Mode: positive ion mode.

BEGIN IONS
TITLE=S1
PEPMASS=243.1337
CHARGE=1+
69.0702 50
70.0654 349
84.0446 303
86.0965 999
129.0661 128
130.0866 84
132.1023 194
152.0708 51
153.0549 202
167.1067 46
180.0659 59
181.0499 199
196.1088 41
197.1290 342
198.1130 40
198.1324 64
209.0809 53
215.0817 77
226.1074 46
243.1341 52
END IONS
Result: Assigned ions: 197.1290 C10H17N2O2+, 86.0965 C5H12N+, 70.0654 C4H8N+. C11H19N2O4+; most likely C11H18N2O4 as [M+H]+. No structure assigned. Observed at 2.2 min.

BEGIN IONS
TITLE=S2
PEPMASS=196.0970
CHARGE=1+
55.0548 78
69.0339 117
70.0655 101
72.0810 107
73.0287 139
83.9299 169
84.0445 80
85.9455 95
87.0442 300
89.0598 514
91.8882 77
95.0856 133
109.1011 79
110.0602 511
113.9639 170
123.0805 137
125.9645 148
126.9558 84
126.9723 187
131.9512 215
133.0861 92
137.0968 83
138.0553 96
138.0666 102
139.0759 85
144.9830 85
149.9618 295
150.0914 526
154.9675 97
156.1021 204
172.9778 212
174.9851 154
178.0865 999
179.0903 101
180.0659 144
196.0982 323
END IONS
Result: Main product ions: 178.0865 C10H12NO2+, 150.0914 C9H12NO+. Composition C10H14NO3+; not identified further. Observed at 2.2 min.

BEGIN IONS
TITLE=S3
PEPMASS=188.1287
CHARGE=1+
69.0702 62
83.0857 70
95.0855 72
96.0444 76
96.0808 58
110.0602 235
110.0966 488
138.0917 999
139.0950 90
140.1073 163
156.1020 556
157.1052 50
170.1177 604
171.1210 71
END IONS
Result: Peaks explained: 170.1177 C9H16NO2+, 156.1020 C8H14NO2+, 138.0917 C8H12NO+. Composition C9H18NO3+; not identified further. Observed at 2.2 min.

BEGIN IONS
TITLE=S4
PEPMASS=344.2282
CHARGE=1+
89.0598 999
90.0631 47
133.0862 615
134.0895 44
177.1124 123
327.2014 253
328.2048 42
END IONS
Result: Assigned ions: 327.2014 C14H31O8+, 177.1124 C8H17O4+, 133.0862 C6H13O3+, 89.0598 C4H9O2+. C14H30O8, seen as [M+NH4]+; assigned to heptaethylene glycol, OCCOCCOCCOCCOCCOCCOCCO. Class: Organooxygen compounds. Observed at 2.2 min.
Ranked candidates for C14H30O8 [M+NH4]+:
  heptaethylene glycol, OCCOCCOCCOCCOCCOCCOCCO, p=0.96
  other, p=0.04

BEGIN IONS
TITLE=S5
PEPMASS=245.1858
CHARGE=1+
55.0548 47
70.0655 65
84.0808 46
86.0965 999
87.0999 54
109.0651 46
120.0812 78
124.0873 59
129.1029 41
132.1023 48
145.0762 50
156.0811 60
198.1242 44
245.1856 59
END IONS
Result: Main product ions: 120.0812 C8H10N+, 86.0965 C5H12N+, 70.0655 C4H8N+. C12H25N2O3+; most likely C12H24N2O3 as [M+H]+. No structure assigned. Class: Carboxylic acids and derivatives. Observed at 1.8 min.
Ranked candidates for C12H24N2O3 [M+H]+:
  Leucylleucine, CC(C)CC(N)C(=O)NC(CC(C)C)C(=O)O, p=0.39
  H-Leu-Ile-OH, CCC(C)C(NC(=O)C(N)CC(C)C)C(=O)O, p=0.10
  other, p=0.51

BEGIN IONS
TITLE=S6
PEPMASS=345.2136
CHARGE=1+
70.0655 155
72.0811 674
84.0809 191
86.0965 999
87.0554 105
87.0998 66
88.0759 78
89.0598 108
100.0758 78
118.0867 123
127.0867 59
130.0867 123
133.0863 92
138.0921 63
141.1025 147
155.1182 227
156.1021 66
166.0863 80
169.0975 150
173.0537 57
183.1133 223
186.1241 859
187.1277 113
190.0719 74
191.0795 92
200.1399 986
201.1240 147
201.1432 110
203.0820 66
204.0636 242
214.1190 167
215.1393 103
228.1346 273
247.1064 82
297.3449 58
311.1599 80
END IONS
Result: C15H29N4O5+; most likely C15H28N4O5 as [M+H]+. No structure assigned. Observed at 2.1 min.

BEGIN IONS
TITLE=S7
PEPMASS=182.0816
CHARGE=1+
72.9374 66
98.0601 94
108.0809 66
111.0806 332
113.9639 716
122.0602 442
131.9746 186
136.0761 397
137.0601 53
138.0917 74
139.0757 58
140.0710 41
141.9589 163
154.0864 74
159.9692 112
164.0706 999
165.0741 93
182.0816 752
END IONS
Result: Fragments: 164.0706 C9H10NO2+, 136.0761 C8H10NO+, 122.0602 C7H8NO+, 111.0806 C7H11O+. Composition C9H12NO3+; not identified further. Observed at 2.3 min.

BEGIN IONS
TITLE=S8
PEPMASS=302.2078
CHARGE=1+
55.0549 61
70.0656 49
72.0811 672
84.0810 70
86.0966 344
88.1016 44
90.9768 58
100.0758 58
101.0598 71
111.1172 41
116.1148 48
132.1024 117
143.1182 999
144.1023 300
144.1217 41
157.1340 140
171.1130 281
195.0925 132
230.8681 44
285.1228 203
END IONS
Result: Fragment formulas: 144.1023 C7H14NO2+, 143.1182 C7H15N2O+, 86.0966 C5H12N+, 72.0811 C4H10N+. C14H28N3O4+; most likely C14H27N3O4 as [M+H]+. No structure assigned. Observed at 2.1 min.
Ranked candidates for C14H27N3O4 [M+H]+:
  Ala-Val-Ile, CCC(C)C(NC(=O)C(NC(=O)C(C)N)C(C)C)C(=O)O, p=0.17
  Ala-Val-Leu, CC(C)CC(NC(=O)C(NC(=O)C(C)N)C(C)C)C(=O)O, p=0.12
  other, p=0.71

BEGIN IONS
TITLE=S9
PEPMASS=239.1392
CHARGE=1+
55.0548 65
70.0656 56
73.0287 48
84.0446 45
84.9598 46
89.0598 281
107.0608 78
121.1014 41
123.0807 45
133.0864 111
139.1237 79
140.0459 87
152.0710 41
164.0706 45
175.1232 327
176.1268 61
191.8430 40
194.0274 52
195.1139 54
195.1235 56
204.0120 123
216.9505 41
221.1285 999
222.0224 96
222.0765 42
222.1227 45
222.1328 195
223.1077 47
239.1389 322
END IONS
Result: Fragments: 221.1285 C12H17N2O2+, 175.1232 C11H15N2+, 139.1237 C8H15N2+, 107.0608 C6H7N2+, 70.0656 C4H8N+, 55.0548 C4H7+. C12H19N2O3+; most likely C12H18N2O3 as [M+H]+. No structure assigned. Observed at 2.2 min.

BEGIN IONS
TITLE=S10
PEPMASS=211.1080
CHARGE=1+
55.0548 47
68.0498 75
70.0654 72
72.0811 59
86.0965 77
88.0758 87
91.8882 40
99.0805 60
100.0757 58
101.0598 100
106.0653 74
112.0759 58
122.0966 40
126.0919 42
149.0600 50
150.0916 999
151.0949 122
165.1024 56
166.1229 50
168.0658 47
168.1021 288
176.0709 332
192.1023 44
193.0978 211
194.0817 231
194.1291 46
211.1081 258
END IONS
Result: Peaks explained: 194.0817 C10H12NO3+, 193.0978 C10H13N2O2+, 176.0709 C10H10NO2+, 168.1021 C9H14NO2+, 150.0916 C9H12NO+, 101.0598 C5H9O2+. C10H15N2O3+; most likely C10H14N2O3 as [M+H]+. No structure assigned. Observed at 2.1 min.
Ranked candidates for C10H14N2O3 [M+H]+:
  NC(=O)c1ccn(CCCCC(=O)O)c1 (in silico), p=0.10
  other, p=0.90

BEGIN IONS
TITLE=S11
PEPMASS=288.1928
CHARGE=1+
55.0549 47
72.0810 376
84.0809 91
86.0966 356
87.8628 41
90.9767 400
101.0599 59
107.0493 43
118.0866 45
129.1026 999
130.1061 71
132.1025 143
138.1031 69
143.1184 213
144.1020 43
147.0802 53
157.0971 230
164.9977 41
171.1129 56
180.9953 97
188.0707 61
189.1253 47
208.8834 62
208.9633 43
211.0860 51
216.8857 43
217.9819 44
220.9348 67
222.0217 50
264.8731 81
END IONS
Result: Peaks explained: 129.1026 C6H13N2O+, 86.0966 C5H12N+, 72.0810 C4H10N+. C13H26N3O4+; most likely C13H25N3O4 as [M+H]+. No structure assigned. Class: Carboxylic acids and derivatives. Observed at 2.1 min.
Ranked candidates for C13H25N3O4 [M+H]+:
  Gly-Val-Leu, CC(C)CC(NC(=O)C(NC(=O)CN)C(C)C)C(=O)O, p=0.31
  Gly-Val-Ile, CCC(C)C(NC(=O)C(NC(=O)CN)C(C)C)C(=O)O, p=0.07
  other, p=0.62

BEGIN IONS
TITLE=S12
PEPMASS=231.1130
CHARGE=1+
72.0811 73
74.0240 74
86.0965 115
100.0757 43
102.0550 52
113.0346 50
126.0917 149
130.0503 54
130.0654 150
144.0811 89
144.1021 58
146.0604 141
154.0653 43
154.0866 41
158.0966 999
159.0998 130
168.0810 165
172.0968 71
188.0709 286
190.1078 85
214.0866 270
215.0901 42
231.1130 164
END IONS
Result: Losses: H3N (ammonia) to 214.0866. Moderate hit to Tetrahydroharman-3-carboxylic acid, CC1NC(C(=O)O)Cc2c1[nH]c1ccccc21; C13H14N2O2 as [M+H]+. The formula is firmer than the structure. Belongs to Alkaloids and derivatives / Harmala alkaloids. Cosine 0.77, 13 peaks. Observed at 2.0 min.

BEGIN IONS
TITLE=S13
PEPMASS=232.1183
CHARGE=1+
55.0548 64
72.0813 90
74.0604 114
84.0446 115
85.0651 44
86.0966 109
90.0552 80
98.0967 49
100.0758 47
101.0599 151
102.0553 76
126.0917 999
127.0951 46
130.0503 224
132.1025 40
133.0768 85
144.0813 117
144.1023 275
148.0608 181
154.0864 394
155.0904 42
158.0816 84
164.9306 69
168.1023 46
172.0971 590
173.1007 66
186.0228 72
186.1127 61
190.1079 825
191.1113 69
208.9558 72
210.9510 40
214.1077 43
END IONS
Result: Fragments: 190.1079 C8H16NO4+, 126.0917 C7H12NO+. C10H18NO5+; most likely C10H17NO5 as [M+H]+. No structure assigned. Observed at 2.0 min.

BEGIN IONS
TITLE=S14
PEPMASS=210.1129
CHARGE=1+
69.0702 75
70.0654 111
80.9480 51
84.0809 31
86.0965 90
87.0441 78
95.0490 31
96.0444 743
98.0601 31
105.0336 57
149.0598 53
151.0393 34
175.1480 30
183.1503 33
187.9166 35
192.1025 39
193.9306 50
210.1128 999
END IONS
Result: Peaks explained: 96.0444 C5H6NO+, 86.0965 C5H12N+, 70.0654 C4H8N+. Composition C11H16NO3+; not identified further. Observed at 1.3 min.

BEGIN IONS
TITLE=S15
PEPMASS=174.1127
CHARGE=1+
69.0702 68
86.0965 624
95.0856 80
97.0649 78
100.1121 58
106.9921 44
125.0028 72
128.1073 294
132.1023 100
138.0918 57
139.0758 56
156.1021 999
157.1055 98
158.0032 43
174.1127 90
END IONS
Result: Assigned ions: 156.1021 C8H14NO2+, 132.1023 C6H14NO2+, 128.1073 C7H14NO+, 97.0649 C6H9O+, 95.0856 C7H11+, 86.0965 C5H12N+. C8H16NO3+; most likely C8H15NO3 as [M+H]+. No structure assigned. Observed at 2.3 min.
Ranked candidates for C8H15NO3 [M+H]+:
  N-acetyl-l-leucine, CC(=O)NC(CC(C)C)C(=O)O, p=0.08
  acetyl (2S,3S)-2-amino-3-methylpentanoate, CCC(C)C(N)C(=O)OC(C)=O, p=0.04
  N-Acetyl-allo-isoleucine, CCC(C)C(NC(C)=O)C(=O)O, p=0.04
  N-acetyl-d-norleucine, CCCCC(NC(C)=O)C(=O)O, p=0.03
  other, p=0.81

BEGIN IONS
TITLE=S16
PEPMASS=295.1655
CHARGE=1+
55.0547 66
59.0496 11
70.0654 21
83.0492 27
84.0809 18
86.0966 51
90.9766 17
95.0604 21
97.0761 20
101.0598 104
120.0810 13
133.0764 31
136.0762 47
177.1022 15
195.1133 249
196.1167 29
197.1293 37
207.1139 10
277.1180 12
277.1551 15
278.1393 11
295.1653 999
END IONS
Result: Fragments: 195.1133 C10H15N2O2+, 101.0598 C5H9O2+, 55.0547 C4H7+. Composition C15H23N2O4+; not identified further. Observed at 2.2 min.

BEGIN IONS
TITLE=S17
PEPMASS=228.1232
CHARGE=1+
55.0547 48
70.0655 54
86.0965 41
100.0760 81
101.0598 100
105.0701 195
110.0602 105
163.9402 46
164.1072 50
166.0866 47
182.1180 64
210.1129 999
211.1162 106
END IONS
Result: C11H18NO4+; most likely C11H17NO4 as [M+H]+. No structure assigned. Observed at 1.6 min.

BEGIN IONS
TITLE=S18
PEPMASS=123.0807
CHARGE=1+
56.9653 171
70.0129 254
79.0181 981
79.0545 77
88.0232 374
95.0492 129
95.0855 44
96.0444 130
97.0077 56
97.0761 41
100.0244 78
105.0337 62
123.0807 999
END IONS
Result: Assigned ions: 95.0855 C7H11+, 95.0492 C6H7O+, 79.0545 C6H7+, 79.0181 C5H3O+. C8H11O+; most likely C8H10O as [M+H]+. No structure assigned. Observed at 1.4 min.

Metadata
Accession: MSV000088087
